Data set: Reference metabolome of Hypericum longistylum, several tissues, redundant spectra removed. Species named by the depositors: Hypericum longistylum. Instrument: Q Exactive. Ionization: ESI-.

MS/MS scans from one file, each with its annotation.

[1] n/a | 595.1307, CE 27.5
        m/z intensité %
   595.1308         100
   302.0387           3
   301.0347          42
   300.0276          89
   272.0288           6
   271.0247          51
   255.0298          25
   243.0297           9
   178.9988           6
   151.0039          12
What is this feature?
Likely formula C26H28O16 ([M-H]-, ion C26H27O16-). Confidence 0.99.
Structure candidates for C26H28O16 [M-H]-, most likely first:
Quercetin 3-sambubioside, O=c1c(OC2OC(CO)C(O)C(O)C2OC2OCC(O)C(O)C2O)c(-c2ccc(O)c(O)c2)oc2cc(O)cc(O)c12 0.20
O=c1c(OC2OC(CO)C(O)C(O)C2OC2OC(CO)C(O)C2O)c(-c2ccc(O)c(O)c2)oc2cc(O)cc(O)c12 0.10
O=c1c(OC2OC(CO)C(O)C2OC2OC(CO)C(O)C(O)C2O)c(-c2ccc(O)c(O)c2)oc2cc(O)cc(O)c12 0.04
not listed 0.66
Assigned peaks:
m/z 595.1308 precursor
m/z 301.0347 C15H9O7-
m/z 300.0276 C15H8O7-•
m/z 243.0297 C13H7O5-

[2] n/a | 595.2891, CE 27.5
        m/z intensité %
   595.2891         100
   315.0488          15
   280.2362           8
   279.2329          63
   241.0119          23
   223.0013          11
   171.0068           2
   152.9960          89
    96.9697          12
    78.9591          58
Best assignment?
Lipid: LPI 18:2 (C27H49O12P, [M-H]-).
Assigned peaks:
m/z 595.2891 precursor
m/z 315.0488 C9H16O10P-
m/z 279.2329 C18H31O2-
m/z 241.0119 C6H10O8P-
m/z 223.0013 C6H8O7P-
m/z 152.9960 C3H6O5P-
m/z 96.9697 H2O4P-
m/z 78.9591 O3P-

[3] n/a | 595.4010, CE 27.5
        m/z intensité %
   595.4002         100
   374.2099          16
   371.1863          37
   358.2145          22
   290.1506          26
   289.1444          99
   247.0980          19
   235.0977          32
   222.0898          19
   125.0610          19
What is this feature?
Likely formula C37H56O6 ([M-H]-, ion C37H55O6-). Confidence 0.99.
Assigned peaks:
m/z 595.4002 precursor
m/z 374.2099 C22H30O5-•
m/z 371.1863 C22H27O5-
m/z 358.2145 C22H30O4-•
m/z 289.1444 C17H21O4-
m/z 247.0980 C14H15O4-
m/z 235.0977 C13H15O4-
m/z 222.0898 C12H14O4-•
m/z 125.0610 C7H9O2-

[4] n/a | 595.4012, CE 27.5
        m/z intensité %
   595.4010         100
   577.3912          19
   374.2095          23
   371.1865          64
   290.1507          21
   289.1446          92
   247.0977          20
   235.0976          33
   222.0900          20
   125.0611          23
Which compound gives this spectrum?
Likely formula C37H56O6 ([M-H]-, ion C37H55O6-). Confidence 0.99.
Assigned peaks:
m/z 595.4010 precursor
m/z 577.3912 C37H53O5- (loss of H2O)
m/z 374.2095 C22H30O5-•
m/z 371.1865 C22H27O5-
m/z 289.1446 C17H21O4-
m/z 247.0977 C14H15O4-
m/z 235.0976 C13H15O4-
m/z 222.0900 C12H14O4-•
m/z 125.0611 C7H9O2-

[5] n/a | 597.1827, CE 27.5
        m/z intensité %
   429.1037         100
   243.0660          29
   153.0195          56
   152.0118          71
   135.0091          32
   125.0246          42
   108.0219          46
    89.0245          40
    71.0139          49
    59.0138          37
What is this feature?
Composition C27H33O15-; not identified further. Confidence 0.99.
Assigned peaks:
m/z 429.1037 C18H21O12-
m/z 243.0660 C14H11O4-
m/z 153.0195 C7H5O4-
m/z 152.0118 C7H4O4-•
m/z 125.0246 C6H5O3-
m/z 108.0219 C6H4O2-•
m/z 89.0245 C3H5O3-
m/z 71.0139 C3H3O2-
m/z 59.0138 C2H3O2-

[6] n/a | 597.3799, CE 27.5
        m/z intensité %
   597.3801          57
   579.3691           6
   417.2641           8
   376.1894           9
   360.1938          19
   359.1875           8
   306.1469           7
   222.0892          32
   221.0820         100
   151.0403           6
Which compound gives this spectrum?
Likely formula C36H54O7 ([M-H]-, ion C36H53O7-). Confidence 0.93.
Assigned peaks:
m/z 597.3801 precursor
m/z 579.3691 C36H51O6- (loss of H2O)
m/z 417.2641 C25H37O5-
m/z 360.1938 C21H28O5-•
m/z 359.1875 C21H27O5-
m/z 222.0892 C12H14O4-•
m/z 221.0820 C12H13O4-
m/z 151.0403 C8H7O3-

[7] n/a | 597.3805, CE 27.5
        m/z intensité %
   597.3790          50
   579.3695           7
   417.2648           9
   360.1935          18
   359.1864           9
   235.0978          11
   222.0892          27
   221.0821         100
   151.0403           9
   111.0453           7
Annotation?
Likely formula C36H54O7 ([M-H]-, ion C36H53O7-). Confidence 0.93.
Assigned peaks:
m/z 597.3790 precursor
m/z 579.3695 C36H51O6- (loss of H2O)
m/z 417.2648 C25H37O5-
m/z 360.1935 C21H28O5-•
m/z 359.1864 C21H27O5-
m/z 235.0978 C13H15O4-
m/z 222.0892 C12H14O4-•
m/z 221.0821 C12H13O4-
m/z 151.0403 C8H7O3-
m/z 111.0453 C6H7O2-

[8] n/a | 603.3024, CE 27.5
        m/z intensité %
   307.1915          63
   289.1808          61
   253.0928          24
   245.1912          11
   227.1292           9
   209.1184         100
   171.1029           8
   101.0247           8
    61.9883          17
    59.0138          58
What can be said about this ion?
Composition C29H47O13-; not identified further. Confidence 0.95.
Assigned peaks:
m/z 307.1915 C18H27O4-
m/z 289.1808 C18H25O3-
m/z 253.0928 C9H17O8-
m/z 245.1912 C17H25O-
m/z 227.1292 C12H19O4-
m/z 209.1184 C12H17O3-
m/z 171.1029 C9H15O3-
m/z 101.0247 C4H5O3-
m/z 59.0138 C2H3O2-

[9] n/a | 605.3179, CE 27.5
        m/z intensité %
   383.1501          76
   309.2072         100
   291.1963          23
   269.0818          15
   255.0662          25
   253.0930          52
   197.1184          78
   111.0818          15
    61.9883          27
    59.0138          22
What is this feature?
Composition C29H49O13-; not identified further. Confidence 0.97.
Assigned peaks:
m/z 309.2072 C18H29O4-
m/z 291.1963 C18H27O3-
m/z 269.0818 C16H13O4-
m/z 255.0662 C15H11O4-
m/z 253.0930 C9H17O8-
m/z 197.1184 C11H17O3-
m/z 111.0818 C7H11O-
m/z 59.0138 C2H3O2-

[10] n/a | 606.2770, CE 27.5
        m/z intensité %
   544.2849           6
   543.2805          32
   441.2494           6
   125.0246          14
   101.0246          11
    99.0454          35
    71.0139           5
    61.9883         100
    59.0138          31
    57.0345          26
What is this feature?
Formula only (level 4): ion C27H44NO14-; adduct uncertain.
Assigned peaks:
m/z 441.2494 C23H37O8-
m/z 125.0246 C6H5O3-
m/z 101.0246 C4H5O3-
m/z 99.0454 C5H7O2-
m/z 71.0139 C3H3O2-
m/z 59.0138 C2H3O2-
m/z 57.0345 C3H5O-

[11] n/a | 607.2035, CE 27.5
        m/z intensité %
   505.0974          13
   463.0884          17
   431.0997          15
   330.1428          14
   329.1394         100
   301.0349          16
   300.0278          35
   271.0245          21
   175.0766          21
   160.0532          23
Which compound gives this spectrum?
Best ion formula, uncertain: C29H35O14-. Confidence 0.76.
Assigned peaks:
m/z 505.0974 C23H21O13-
m/z 463.0884 C21H19O12-
m/z 431.0997 C21H19O10-
m/z 329.1394 C19H21O5-
m/z 301.0349 C15H9O7-
m/z 300.0278 C15H8O7-•
m/z 175.0766 C11H11O2-
m/z 160.0532 C10H8O2-•

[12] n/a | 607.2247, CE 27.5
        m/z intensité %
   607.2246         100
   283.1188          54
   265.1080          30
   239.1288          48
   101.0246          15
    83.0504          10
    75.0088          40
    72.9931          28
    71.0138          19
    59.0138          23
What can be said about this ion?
Likely formula C26H40O16 ([M-H]-, ion C26H39O16-). Confidence 0.99.
Assigned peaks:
m/z 607.2246 precursor
m/z 283.1188 C14H19O6-
m/z 265.1080 C14H17O5-
m/z 239.1288 C13H19O4-
m/z 101.0246 C4H5O3-
m/z 83.0504 C5H7O-
m/z 75.0088 C2H3O3-
m/z 72.9931 C2HO3-
m/z 71.0138 C3H3O2-
m/z 59.0138 C2H3O2-

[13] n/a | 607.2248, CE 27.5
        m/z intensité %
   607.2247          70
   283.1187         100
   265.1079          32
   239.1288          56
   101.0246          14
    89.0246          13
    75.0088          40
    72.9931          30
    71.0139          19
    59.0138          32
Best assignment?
Likely formula C26H40O16 ([M-H]-, ion C26H39O16-). Confidence 0.99.
Assigned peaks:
m/z 607.2247 precursor
m/z 283.1187 C14H19O6-
m/z 265.1079 C14H17O5-
m/z 239.1288 C13H19O4-
m/z 101.0246 C4H5O3-
m/z 89.0246 C3H5O3-
m/z 75.0088 C2H3O3-
m/z 72.9931 C2HO3-
m/z 71.0139 C3H3O2-
m/z 59.0138 C2H3O2-

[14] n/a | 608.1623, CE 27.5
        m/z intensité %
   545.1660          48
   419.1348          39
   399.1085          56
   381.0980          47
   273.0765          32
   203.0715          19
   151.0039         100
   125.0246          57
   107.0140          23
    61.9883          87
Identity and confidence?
Composition C27H30NO15-; not identified further. Confidence 0.93.
Assigned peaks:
m/z 419.1348 C21H23O9-
m/z 399.1085 C21H19O8-
m/z 381.0980 C21H17O7-
m/z 273.0765 C15H13O5-
m/z 203.0715 C12H11O3-
m/z 125.0246 C6H5O3-

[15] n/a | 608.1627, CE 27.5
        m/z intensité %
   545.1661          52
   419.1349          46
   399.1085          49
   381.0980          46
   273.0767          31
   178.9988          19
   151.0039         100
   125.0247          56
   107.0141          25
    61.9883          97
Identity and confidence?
Composition C27H30NO15-; not identified further. Confidence 0.93.
Assigned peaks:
m/z 419.1349 C21H23O9-
m/z 399.1085 C21H19O8-
m/z 381.0980 C21H17O7-
m/z 273.0767 C15H13O5-
m/z 125.0247 C6H5O3-

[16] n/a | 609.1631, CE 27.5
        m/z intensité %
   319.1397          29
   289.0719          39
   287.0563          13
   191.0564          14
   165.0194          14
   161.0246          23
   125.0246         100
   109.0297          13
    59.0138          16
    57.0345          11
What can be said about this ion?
Likely formula C31H30O13 ([M-H]-, ion C31H29O13-). Confidence 0.96.
Assigned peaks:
m/z 289.0719 C15H13O6-
m/z 287.0563 C15H11O6-
m/z 191.0564 C7H11O6-
m/z 165.0194 C8H5O4-
m/z 161.0246 C9H5O3-
m/z 125.0246 C6H5O3-
m/z 109.0297 C6H5O2-
m/z 59.0138 C2H3O2-
m/z 57.0345 C3H5O-

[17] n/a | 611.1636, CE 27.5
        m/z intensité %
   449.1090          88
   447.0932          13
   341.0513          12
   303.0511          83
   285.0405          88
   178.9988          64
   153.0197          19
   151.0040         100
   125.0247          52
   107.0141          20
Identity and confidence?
Likely formula C27H32O16 ([M-H]-, ion C27H31O16-). Class: Flavonoids. Confidence 1.00.
Assigned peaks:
m/z 449.1090 C21H21O11-
m/z 447.0932 C21H19O11-
m/z 341.0513 C14H13O10-
m/z 303.0511 C15H11O7-
m/z 285.0405 C15H9O6-
m/z 153.0197 C7H5O4-
m/z 125.0247 C6H5O3-

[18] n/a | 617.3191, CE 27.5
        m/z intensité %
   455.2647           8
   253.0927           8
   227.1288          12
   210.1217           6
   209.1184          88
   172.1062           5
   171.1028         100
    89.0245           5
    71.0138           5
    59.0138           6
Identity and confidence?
Likely formula C30H50O13 ([M-H]-, ion C30H49O13-). Confidence 0.91.
Assigned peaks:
m/z 455.2647 C24H39O8-
m/z 253.0927 C9H17O8-
m/z 227.1288 C12H19O4-
m/z 209.1184 C12H17O3-
m/z 171.1028 C9H15O3-
m/z 89.0245 C3H5O3-
m/z 71.0138 C3H3O2-
m/z 59.0138 C2H3O2-

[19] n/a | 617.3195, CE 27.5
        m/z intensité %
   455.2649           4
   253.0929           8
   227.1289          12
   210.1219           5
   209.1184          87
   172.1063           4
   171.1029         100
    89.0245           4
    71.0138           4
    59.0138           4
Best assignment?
Likely formula C30H50O13 ([M-H]-, ion C30H49O13-). Class: Fatty Acyls. Confidence 0.91.
Assigned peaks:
m/z 455.2649 C24H39O8-
m/z 253.0929 C9H17O8-
m/z 227.1289 C12H19O4-
m/z 209.1184 C12H17O3-
m/z 171.1029 C9H15O3-
m/z 89.0245 C3H5O3-
m/z 71.0138 C3H3O2-
m/z 59.0138 C2H3O2-

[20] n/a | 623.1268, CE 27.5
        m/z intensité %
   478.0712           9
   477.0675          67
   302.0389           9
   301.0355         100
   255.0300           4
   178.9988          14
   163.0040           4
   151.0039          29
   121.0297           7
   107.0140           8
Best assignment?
Likely formula C27H28O17 ([M-H]-, ion C27H27O17-). Class: Flavonoids. Confidence 0.99.
Assigned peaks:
m/z 477.0675 C21H17O13-
m/z 301.0355 C15H9O7-
m/z 121.0297 C7H5O2-
